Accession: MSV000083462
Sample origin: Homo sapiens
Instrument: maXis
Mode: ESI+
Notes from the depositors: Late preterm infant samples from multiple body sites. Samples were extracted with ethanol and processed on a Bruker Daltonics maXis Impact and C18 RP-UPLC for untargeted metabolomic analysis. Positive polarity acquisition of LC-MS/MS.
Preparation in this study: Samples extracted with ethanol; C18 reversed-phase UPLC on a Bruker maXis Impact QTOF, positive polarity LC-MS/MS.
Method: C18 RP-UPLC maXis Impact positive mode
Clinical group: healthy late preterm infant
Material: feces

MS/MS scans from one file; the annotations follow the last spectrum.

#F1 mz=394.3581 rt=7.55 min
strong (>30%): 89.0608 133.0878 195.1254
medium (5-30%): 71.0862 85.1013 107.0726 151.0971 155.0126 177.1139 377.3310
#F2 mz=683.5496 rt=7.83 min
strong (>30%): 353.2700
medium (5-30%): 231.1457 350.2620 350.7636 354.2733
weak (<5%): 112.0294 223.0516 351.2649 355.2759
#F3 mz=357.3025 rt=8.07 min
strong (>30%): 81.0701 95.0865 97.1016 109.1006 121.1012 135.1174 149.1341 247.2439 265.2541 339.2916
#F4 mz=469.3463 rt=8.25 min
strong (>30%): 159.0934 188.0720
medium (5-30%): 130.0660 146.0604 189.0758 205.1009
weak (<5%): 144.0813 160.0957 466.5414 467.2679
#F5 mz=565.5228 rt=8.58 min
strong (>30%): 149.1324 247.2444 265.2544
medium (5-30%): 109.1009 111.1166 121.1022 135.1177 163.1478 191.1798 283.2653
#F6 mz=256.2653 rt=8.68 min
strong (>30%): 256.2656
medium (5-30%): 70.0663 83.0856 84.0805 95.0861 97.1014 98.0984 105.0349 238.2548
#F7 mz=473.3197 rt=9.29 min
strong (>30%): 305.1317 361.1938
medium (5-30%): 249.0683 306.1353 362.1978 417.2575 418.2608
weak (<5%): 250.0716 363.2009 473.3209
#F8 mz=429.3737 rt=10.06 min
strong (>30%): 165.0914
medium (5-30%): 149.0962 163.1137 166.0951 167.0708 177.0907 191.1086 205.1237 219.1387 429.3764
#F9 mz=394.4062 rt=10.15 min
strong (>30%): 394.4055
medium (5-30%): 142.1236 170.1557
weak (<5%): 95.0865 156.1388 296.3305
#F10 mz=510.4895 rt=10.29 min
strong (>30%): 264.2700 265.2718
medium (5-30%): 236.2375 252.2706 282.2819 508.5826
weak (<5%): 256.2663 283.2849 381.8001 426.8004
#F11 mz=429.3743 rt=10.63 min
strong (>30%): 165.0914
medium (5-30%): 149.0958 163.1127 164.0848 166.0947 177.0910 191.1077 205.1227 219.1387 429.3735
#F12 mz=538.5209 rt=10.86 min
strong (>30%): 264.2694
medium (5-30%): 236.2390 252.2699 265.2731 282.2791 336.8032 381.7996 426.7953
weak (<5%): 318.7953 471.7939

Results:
F1 (394.3581): Ion C21H48NO5+, likely [M+NH4]+ of C21H44O5; structure open.
Chance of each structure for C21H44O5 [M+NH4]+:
- 2-[2-[2-(2-tridecoxyethoxy)ethoxy]ethoxy]ethanol, CCCCCCCCCCCCCOCCOCCOCCOCCO: 0.13
- 2-[2-[2-(2-tridecan-7-yloxyethoxy)ethoxy]ethoxy]ethanol, CCCCCCC(CCCCCC)OCCOCCOCCOCCO: 0.06
- CCCCCCCCCCCC(C)OCCOCCOCCOCCO (in silico): 0.04
- none of these: 0.77
Annotated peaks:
- m/z 71.0862 C5H11+
- m/z 85.1013 C6H13+
- m/z 151.0971 C6H15O4+
- m/z 195.1254 C8H19O5+ (loss of C13H29N)
- m/z 377.3310 C21H45O5+ (loss of NH3)
F2 (683.5496): Composition C38H76NaO8+; not identified further.
F3 (357.3025): [M+H]+ of C21H40O4. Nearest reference: MG 18:1; the fit is partial. The chain is known only by its carbons and double bonds.
Annotated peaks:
- m/z 81.0701 C6H9+
- m/z 95.0865 C7H11+
- m/z 97.1016 C7H13+
- m/z 109.1006 C8H13+
- m/z 121.1012 C9H13+
- m/z 135.1174 C10H15+
- m/z 149.1341 C11H17+
- m/z 247.2439 C18H31+ (loss of C3H10O4)
- m/z 265.2541 C18H33O+ (loss of C3H8O3)
- m/z 339.2916 C21H39O3+ (loss of H2O)
F4 (469.3463): Ion C29H45N2O3+, likely [M+H]+ of C29H44N2O3; structure open.
Annotated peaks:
- m/z 130.0660 C9H8N+
- m/z 144.0813 C10H10N+
- m/z 146.0604 C9H8NO+
- m/z 159.0934 C10H11N2+
- m/z 188.0720 C11H10NO2+
- m/z 205.1009 C16H13+
F5 (565.5228): Composition C36H69O4+; not identified further.
Annotated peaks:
- m/z 109.1009 C8H13+
- m/z 111.1166 C8H15+
- m/z 121.1022 C9H13+
- m/z 135.1177 C10H15+
- m/z 149.1324 C11H17+
- m/z 163.1478 C12H19+
- m/z 191.1798 C14H23+
- m/z 247.2444 C18H31+
- m/z 265.2544 C18H33O+
- m/z 283.2653 C18H35O2+
F6 (256.2653): Composition C16H34NO+; not identified further.
Annotated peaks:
- m/z 70.0663 C4H8N+ (loss of C12H26O)
- m/z 83.0856 C6H11+ (loss of C10H23NO)
- m/z 84.0805 C5H10N+ (loss of C11H24O)
- m/z 95.0861 C7H11+ (loss of C9H23NO)
- m/z 97.1014 C7H13+ (loss of C9H21NO)
- m/z 98.0984 C6H12N+ (loss of C10H22O)
- m/z 238.2548 C16H32N+ (loss of H2O)
- m/z 256.2656 C16H34NO+ precursor
F7 (473.3197): Ion C29H46O3P+, likely [M+H]+ of C29H45O3P; structure open. Likely class: Benzene and substituted derivatives.
Chance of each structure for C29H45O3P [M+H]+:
- CC(C)(C)c1ccc(OP(C)(=O)Oc2ccc(C(C)(C)C)cc2C(C)(C)C)c(C(C)(C)C)c1: 0.25
- bis(2,4-ditert-butylphenyl) methyl phosphite, COP(Oc1ccc(C(C)(C)C)cc1C(C)(C)C)Oc1ccc(C(C)(C)C)cc1C(C)(C)C: 0.14
- Cc1cc(C(C)(C)C)c(OP(O)Oc2ccc(C(C)(C)C)cc2C(C)(C)C)c(C(C)(C)C)c1: 0.11
- none of these: 0.50
Annotated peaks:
- m/z 249.0683 C13H14O3P+
- m/z 305.1317 C17H22O3P+ (loss of C12H24)
- m/z 361.1938 C21H30O3P+ (loss of C8H16)
- m/z 417.2575 C25H38O3P+ (loss of C4H8)
- m/z 473.3209 C29H46O3P+ precursor
F8 (429.3737): Ion C29H49O2+, likely [M+H]+ of C29H48O2; structure open.
Chance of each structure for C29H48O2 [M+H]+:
- C=C(C)CCCC(C)CCCC(C)CCCC1(C)CCc2c(C)c(O)c(C)c(C)c2O1: 0.30
- C=C(C)C(CCC(C)CCCC(C)C)CCC1(C)CCc2c(C)c(O)c(C)c(C)c2O1: 0.03
- none of these: 0.67
Annotated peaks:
- m/z 149.0962 C10H13O+
- m/z 163.1137 C11H15O+
- m/z 165.0914 C10H13O2+
- m/z 177.0907 C11H13O2+
- m/z 191.1086 C12H15O2+
- m/z 205.1237 C13H17O2+
- m/z 219.1387 C14H19O2+
- m/z 429.3764 C29H49O2+ precursor
F9 (394.4062): Ion C26H52NO+, likely [M+H]+ of C26H51NO; structure open. Likely class: Fatty Acyls.
Chance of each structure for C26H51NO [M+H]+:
- N-butyldocos-13-enamide, CCCCCCCCC=CCCCCCCCCCCCC(=O)NCCCC: 0.43
- none of these: 0.57
Annotated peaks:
- m/z 95.0865 C7H11+
- m/z 142.1236 C8H16NO+
- m/z 156.1388 C9H18NO+
- m/z 170.1557 C10H20NO+
- m/z 296.3305 C20H42N+ (loss of C6H10O)
- m/z 394.4055 C26H52NO+ precursor
F10 (510.4895): Level 3: Cer 18:1;O2/14:0 | C32H63NO3 | [M+H]+.
Annotated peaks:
- m/z 236.2375 C16H30N+
- m/z 252.2706 C17H34N+
- m/z 264.2700 C18H34N+
- m/z 282.2819 C18H36NO+
F11 (429.3743): Composition C29H49O2+; not identified further. Likely class: Prenol lipids.
Chance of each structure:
- Cc1c(C)c2c(c(C)c1O)C=CC(C)(CCCC(C)CCCC(C)CCCC(C)C)O2 as [M+H]+: 0.12
- Tocopherylquinone, CC1=C(C)C(=O)C(CCC(C)(O)CCCC(C)CCCC(C)CCCC(C)C)=C(C)C1=O as [M+H-H2O]+: 0.09
- Cc1c(C)c2c(c(C)c1O)CCC(C)(CCCC(C)CCCC(C)CCCC(C)(C)O)O2 as [M+H-H2O]+: 0.04
- 13-hydroxy-alpha-tocopherol, Cc1c(C)c2c(c(C)c1O)CCC(C)(CCCC(C)CCCC(C)CCCC(C)CO)O2 as [M+H-H2O]+: 0.03
- none of these: 0.72
Annotated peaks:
- m/z 149.0958 C10H13O+
- m/z 163.1127 C11H15O+
- m/z 165.0914 C10H13O2+
- m/z 177.0910 C11H13O2+
- m/z 191.1077 C12H15O2+
- m/z 205.1227 C13H17O2+
- m/z 219.1387 C14H19O2+
- m/z 429.3735 C29H49O2+ precursor
F12 (538.5209): Level 3: Cer 18:1;O2/16:0 | C34H67NO3 | [M+H]+. Double-bond positions are not determined.
Annotated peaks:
- m/z 236.2390 C16H30N+
- m/z 252.2699 C17H34N+
- m/z 264.2694 C18H34N+
- m/z 282.2791 C18H36NO+
